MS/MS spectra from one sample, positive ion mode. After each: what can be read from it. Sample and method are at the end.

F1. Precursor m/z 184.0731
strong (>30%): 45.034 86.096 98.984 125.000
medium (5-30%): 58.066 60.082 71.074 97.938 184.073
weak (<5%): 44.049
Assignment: Ion formula C5H15NO4P+; adduct and structure open. It comes off at 3849 s.
Peaks: 45.034 = C2H5O+; 58.066 = C3H8N+; 86.096 = C5H12N+ (loss of H3PO4); 98.984 = H4O4P+ (loss of C5H11N); 125.000 = C2H6O4P+ (loss of C3H9N); 184.073 = precursor

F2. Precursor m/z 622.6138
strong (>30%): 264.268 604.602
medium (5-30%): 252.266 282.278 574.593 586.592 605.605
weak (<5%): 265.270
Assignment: [M+H]+ of Cer 18:1;O2/22:0, C40H79NO3 (rule-based lipid annotation). It comes off at 3881 s.
Peaks: 264.268 = C18H34N+; 282.278 = C18H36NO+; 574.593 = C39H76NO+ (loss of CH4O2); 586.592 = C40H76NO+ (loss of 2 H2O); 604.602 = C40H78NO2+ (loss of H2O)

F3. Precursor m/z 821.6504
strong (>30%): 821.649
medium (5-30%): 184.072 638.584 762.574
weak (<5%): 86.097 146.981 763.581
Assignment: Likely formula C46H91N2O6P ([M+Na]+, ion C46H91N2NaO6P+). It comes off at 3824 s.
Peaks: 86.097 = C5H12N+; 762.574 = C43H82NNaO6P+ (loss of C3H9N); 821.649 = precursor

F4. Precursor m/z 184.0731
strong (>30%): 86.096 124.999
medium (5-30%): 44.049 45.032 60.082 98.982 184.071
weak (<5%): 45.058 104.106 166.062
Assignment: Ion formula C5H15NO4P+; adduct and structure open. Possibly formed in the source. It comes off at 3847 s.
Peaks: 44.049 = C2H6N+; 60.082 = C3H10N+; 86.096 = C5H12N+ (loss of H3PO4); 124.999 = C2H6O4P+ (loss of C3H9N); 184.071 = precursor

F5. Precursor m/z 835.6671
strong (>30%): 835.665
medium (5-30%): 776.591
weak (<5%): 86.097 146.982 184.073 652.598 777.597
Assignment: Lipid SM 42:2;O2 (C47H93N2O6P, [M+Na]+); chains and positions are not fixed. It comes off at 3885 s.
Peaks: 86.097 = C5H12N+; 146.982 = C2H5NaO4P+; 776.591 = C44H84NNaO6P+ (loss of C3H9N); 835.665 = precursor

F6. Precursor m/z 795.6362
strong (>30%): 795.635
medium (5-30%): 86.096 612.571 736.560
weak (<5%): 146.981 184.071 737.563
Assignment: Likely formula C44H89N2O6P ([M+Na]+, ion C44H89N2NaO6P+). Likely class: Sphingolipids. It comes off at 3818 s.
Peaks: 86.096 = C5H12N+; 146.981 = C2H5NaO4P+; 612.571 = C41H74NO2+; 736.560 = C41H80NNaO6P+ (loss of C3H9N); 795.635 = precursor

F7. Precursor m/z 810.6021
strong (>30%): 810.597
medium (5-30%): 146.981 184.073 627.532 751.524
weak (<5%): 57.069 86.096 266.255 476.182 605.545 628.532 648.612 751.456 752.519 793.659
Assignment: Ion formula C44H86NNaO8P+; adduct and structure open. Likely class: Glycerophospholipids. It comes off at 3792 s.
Peaks: 57.069 = C4H9+; 86.096 = C5H12N+; 146.981 = C2H5NaO4P+; 605.545 = C37H74NaO4+; 751.524 = C41H77NaO8P+ (loss of C3H9N); 752.519 = C40H76NNaO8P+ (loss of C4H10); 810.597 = precursor

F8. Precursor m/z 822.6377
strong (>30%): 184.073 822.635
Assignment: Likely formula C48H88NO7P ([M+H]+, ion C48H89NO7P+). It comes off at 3798 s.
Peaks: 184.073 = C5H15NO4P+; 822.635 = precursor

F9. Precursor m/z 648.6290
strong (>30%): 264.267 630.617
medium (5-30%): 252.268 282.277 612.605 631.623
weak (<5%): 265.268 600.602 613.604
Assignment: Head-group and chain ions give ceramide: Cer 18:1;O2/24:1, C42H81NO3, [M+H]+. Double-bond positions are not determined. It comes off at 3893 s.
Peaks: 252.268 = C17H34N+; 264.267 = C18H34N+; 282.277 = C18H36NO+; 612.605 = C42H78NO+ (loss of 2 H2O); 630.617 = C42H80NO2+ (loss of H2O)

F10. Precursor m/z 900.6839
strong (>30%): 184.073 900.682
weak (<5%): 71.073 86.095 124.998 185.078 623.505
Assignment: Ion formula C54H95NO7P+; adduct and structure open. It comes off at 3897 s.
Peaks: 184.073 = C5H15NO4P+; 900.682 = precursor

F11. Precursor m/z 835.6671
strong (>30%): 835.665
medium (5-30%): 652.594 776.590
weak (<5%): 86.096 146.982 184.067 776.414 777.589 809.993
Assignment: Lipid SM 42:2;O2 (C47H93N2O6P, [M+Na]+); chains and positions are not fixed. It comes off at 3851 s.
Peaks: 86.096 = C5H12N+; 146.982 = C2H5NaO4P+; 776.590 = C44H84NNaO6P+ (loss of C3H9N); 777.589 = C43H83N2NaO6P+ (loss of C4H10); 835.665 = precursor

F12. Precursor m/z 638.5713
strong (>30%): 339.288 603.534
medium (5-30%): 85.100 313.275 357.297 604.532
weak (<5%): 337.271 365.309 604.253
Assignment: Head-group and chain ions give diacylglycerol: DG 18:1_18:1, C39H72O5, [M+NH4]+. It comes off at 3855 s.
Peaks: 339.288 = C21H39O3+; 603.534 = C39H71O4+ (loss of H2O + NH3)

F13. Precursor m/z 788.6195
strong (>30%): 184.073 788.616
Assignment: Likely formula C44H86NO8P ([M+H]+, ion C44H87NO8P+). It comes off at 3790 s.
Peaks: 184.073 = C5H15NO4P+; 788.616 = precursor

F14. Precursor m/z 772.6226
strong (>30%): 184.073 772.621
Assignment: Lipid PC O-36:2 (C44H86NO7P, [M+H]+); chains and positions are not fixed. It comes off at 3828 s.
Peaks: 184.073 = C5H15NO4P+; 772.621 = precursor

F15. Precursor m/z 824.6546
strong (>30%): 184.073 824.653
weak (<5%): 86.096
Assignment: Lipid PC O-40:4 (C48H90NO7P, [M+H]+); chains and positions are not fixed. It comes off at 3875 s.
Peaks: 86.096 = C5H12N+; 184.073 = C5H15NO4P+; 824.653 = precursor

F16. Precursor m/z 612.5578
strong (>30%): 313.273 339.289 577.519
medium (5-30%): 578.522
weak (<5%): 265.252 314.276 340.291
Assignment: Fragments are those of a diacylglycerol. Mass fits DG 16:0_18:1, C37H70O5, as [M+NH4]+. It comes off at 3831 s.
Peaks: 313.273 = C19H37O3+; 339.289 = C21H39O3+; 577.519 = C37H69O4+ (loss of H2O + NH3)

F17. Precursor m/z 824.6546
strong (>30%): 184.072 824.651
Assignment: Lipid PC O-40:4 (C48H90NO7P, [M+H]+); chains and positions are not fixed. It comes off at 3839 s.
Peaks: 184.072 = C5H15NO4P+; 824.651 = precursor

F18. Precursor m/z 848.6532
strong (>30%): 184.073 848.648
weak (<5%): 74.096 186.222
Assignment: ether phosphatidylcholine; PC O-42:6; C50H90NO7P; [M+H]+. Only the total of carbons and double bonds is known. It comes off at 3854 s.
Peaks: 184.073 = C5H15NO4P+; 186.222 = C12H28N+; 848.648 = precursor

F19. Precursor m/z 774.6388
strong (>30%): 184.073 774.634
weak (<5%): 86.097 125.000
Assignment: Lipid PC O-36:1 (C44H88NO7P, [M+H]+); chains and positions are not fixed. It comes off at 3844 s.
Peaks: 184.073 = C5H15NO4P+; 774.634 = precursor

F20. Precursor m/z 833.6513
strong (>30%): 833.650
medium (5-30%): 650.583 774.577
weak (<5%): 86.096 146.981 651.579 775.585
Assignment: Likely formula C47H91N2O6P ([M+Na]+, ion C47H91N2NaO6P+). Likely class: Sphingolipids. It comes off at 3800 s.
Peaks: 86.096 = C5H12N+; 146.981 = C2H5NaO4P+; 774.577 = C44H82NNaO6P+ (loss of C3H9N); 775.585 = C44H83NNaO6P+•; 833.650 = precursor

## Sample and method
Organism: Homo sapiens
Instrument: 6545 Q-TOF LC/MS
Data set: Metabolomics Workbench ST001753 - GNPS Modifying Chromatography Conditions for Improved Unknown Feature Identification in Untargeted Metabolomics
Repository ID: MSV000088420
